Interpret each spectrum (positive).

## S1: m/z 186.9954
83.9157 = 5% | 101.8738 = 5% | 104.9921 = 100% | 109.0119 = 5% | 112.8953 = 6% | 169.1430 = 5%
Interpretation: Not annotated. RT = 4.5 min

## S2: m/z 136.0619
66.9513 = 1% | 92.0240 = 3% = C4H2N3+ (CH4N2 lost) | 94.0399 = 4% = C4H4N3+ (CH2N2 lost) | 109.0504 = 1% = C4H5N4+ (HCN lost) | 119.0349 = 19% = C5H3N4+ (NH3 lost) | 131.1280 = 1% | 134.0724 = 1% | 136.0614 = 100% = C5H6N5+ precursor
Interpretation: Composition C5H6N5+; not identified further. Class: Imidazopyrimidines. Confidence 1.00. RT = 4.4 min

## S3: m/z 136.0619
92.0241 = 4% = C4H2N3+ (CH4N2 lost) | 94.0397 = 3% = C4H4N3+ (CH2N2 lost) | 109.0507 = 1% = C4H5N4+ (HCN lost) | 119.0349 = 19% = C5H3N4+ (NH3 lost) | 136.0614 = 100% = C5H6N5+ precursor
Interpretation: Composition C5H6N5+; not identified further. Class: Imidazopyrimidines. Confidence 1.00. RT = 4.5 min

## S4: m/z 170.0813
79.0539 = 9% = C6H7+ (C2H5NO3 lost) | 93.0571 = 11% | 106.0650 = 8% = C7H8N+ (CH2O2 + H2O lost) | 124.0752 = 7% = C7H10NO+ (CH2O2 lost) | 134.0597 = 100% = C8H8NO+ (2 H2O lost) | 152.0702 = 91% = C8H10NO2+ (H2O lost) | 154.0109 = 6% | 170.0806 = 13% = C8H12NO3+ precursor
Interpretation: C8H11NO3, seen as [M+H]+. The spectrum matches pyridoxine, Cc1ncc(CO)c(CO)c1O (MSI level 2). Compound class: Organoheterocyclic compounds > Pyridines and derivatives. RT = 4.4 min

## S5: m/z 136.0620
92.0241 = 5% = C4H2N3+ (CH4N2 lost) | 94.0400 = 4% = C4H4N3+ (CH2N2 lost) | 94.0425 = 1% | 95.0051 = 1% | 109.0506 = 2% = C4H5N4+ (HCN lost) | 119.0349 = 22% = C5H3N4+ (NH3 lost) | 136.0614 = 100% = C5H6N5+ precursor
Interpretation: Composition C5H6N5+; not identified further. Class: Imidazopyrimidines. Confidence 1.00. RT = 4.2 min

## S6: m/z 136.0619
92.0241 = 6% = C4H2N3+ (CH4N2 lost) | 94.0396 = 3% = C4H4N3+ (CH2N2 lost) | 109.0504 = 1% = C4H5N4+ (HCN lost) | 119.0349 = 18% = C5H3N4+ (NH3 lost) | 136.0613 = 100% = C5H6N5+ precursor
Interpretation: Composition C5H6N5+; not identified further. Class: Imidazopyrimidines. Confidence 1.00. RT = 4.1 min

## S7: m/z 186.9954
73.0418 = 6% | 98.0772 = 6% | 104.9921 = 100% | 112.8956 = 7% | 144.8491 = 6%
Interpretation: Unknown. RT = 4.3 min

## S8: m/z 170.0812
56.0825 = 7% | 56.8905 = 5% | 134.0597 = 100% = C8H8NO+ (2 H2O lost) | 152.0703 = 90% = C8H10NO2+ (H2O lost) | 157.0576 = 7% | 170.0809 = 13% = C8H12NO3+ precursor
Interpretation: Likely formula C8H11NO3 ([M+H]+, ion C8H12NO3+). Confidence 0.99. RT = 4.5 min.
Candidates for C8H11NO3 [M+H]+, with the chance of each: pyridoxine, Cc1ncc(CO)c(CO)c1O: 0.48 | 2,5-bis(hydroxymethyl)-4-methylpyridin-3-ol, Cc1c(CO)cnc(CO)c1O: 0.08 | O=CC1CC2(O)CCCN2C1=O: 0.06 | not listed: 0.38

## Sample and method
MS platform: Thermo Fusion
Material: metabolite standards
Method: positive ion mode
Run type: standard
Study: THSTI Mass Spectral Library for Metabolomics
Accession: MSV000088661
